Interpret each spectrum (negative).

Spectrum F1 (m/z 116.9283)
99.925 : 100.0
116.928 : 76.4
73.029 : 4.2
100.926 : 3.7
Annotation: No annotation. Eluted at 526 s. Energy setting: 35.

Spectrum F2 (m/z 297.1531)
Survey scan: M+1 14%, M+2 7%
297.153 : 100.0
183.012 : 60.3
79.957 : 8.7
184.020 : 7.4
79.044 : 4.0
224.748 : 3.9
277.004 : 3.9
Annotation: Ion C16H25O3S-, likely [M-H]- of C16H26O3S; structure open. Eluted at 527 s. Energy setting: 35.
Candidates for C16H26O3S [M-H]-, with the chance of each: 0.18 4-decan-3-ylbenzenesulfonic acid, CCCCCCCC(CC)c1ccc(S(=O)(=O)O)cc1; 0.07 4-decan-2-ylbenzenesulfonic acid, CCCCCCCCC(C)c1ccc(S(=O)(=O)O)cc1; 0.05 4-decylbenzenesulfonic acid, CCCCCCCCCCc1ccc(S(=O)(=O)O)cc1; 0.04 4-decan-5-ylbenzenesulfonic acid, CCCCCC(CCCC)c1ccc(S(=O)(=O)O)cc1; 0.04 C10-LAS, CCCCCCC(CCC)c1ccc(S(=O)(=O)O)cc1; 0.62 other
Peak formulas, by exact mass: 183.012 = C8H7O3S-; 184.020 = C8H8O3S-•; 297.153 = precursor

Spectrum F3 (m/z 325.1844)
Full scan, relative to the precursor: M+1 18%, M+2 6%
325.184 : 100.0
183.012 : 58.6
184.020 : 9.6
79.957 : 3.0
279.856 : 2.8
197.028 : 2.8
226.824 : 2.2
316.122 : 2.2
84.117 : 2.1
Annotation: Ion C18H29O3S-, likely [M-H]- of C18H30O3S; structure open. Class: Benzene and substituted derivatives. Eluted at 530 s. Energy setting: 35.
Candidates for C18H30O3S [M-H]-, with the chance of each: 0.24 4-dodecan-2-ylbenzenesulfonic acid, CCCCCCCCCCC(C)c1ccc(S(=O)(=O)O)cc1; 0.23 4-dodecan-3-ylbenzenesulfonic acid, CCCCCCCCCC(CC)c1ccc(S(=O)(=O)O)cc1; 0.05 Dodecylbenzenesulfonic acid, CCCCCCCCCCCCc1ccc(S(=O)(=O)O)cc1; 0.48 other
Peak formulas, by exact mass: 183.012 = C8H7O3S-; 184.020 = C8H8O3S-•; 197.028 = C9H9O3S-; 325.184 = precursor

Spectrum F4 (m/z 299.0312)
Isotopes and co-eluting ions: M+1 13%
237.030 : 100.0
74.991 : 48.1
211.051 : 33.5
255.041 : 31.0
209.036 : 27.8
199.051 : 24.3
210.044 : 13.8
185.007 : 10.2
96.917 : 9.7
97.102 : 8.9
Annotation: Ion C14H7N2O6-, likely [M-H]- of C14H8N2O6; structure open. Class: Diazanaphthalenes. Eluted at 533 s. Energy setting: 35.
Candidates for C14H8N2O6 [M-H]-, with the chance of each: 0.50 Cinnabarinic acid, Nc1c(C(=O)O)c2nc3c(C(=O)O)cccc3oc-2cc1=O; 0.50 other
Peak formulas, by exact mass: 199.051 = C11H7N2O2- (loss of C3O4); 211.051 = C12H7N2O2- (loss of C2O4); 255.041 = C13H7N2O4- (loss of CO2)

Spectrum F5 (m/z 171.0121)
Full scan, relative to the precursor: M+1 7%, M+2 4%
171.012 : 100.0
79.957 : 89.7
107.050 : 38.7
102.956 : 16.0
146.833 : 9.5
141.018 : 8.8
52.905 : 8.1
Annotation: Ion C7H7O3S-, likely [M-H]- of C7H8O3S; structure open. Eluted at 535 s. Energy setting: 35.
Candidates for C7H8O3S [M-H]-, with the chance of each: 0.11 p-Toluenesulfonic acid, Cc1ccc(S(=O)(=O)O)cc1; 0.05 2-Methylbenzenesulfonic acid, Cc1ccccc1S(=O)(=O)O; 0.84 other
Peak formulas, by exact mass: 107.050 = C7H7O- (loss of O2S); 171.012 = precursor

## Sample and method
Organism or sample type: Homo sapiens
Mass spectrometer: Thermo Fusion Tribrid Orbitrap
Treatment: before FMT-AID
Clinical group: ulcerative colitis
Material: colon biopsy
This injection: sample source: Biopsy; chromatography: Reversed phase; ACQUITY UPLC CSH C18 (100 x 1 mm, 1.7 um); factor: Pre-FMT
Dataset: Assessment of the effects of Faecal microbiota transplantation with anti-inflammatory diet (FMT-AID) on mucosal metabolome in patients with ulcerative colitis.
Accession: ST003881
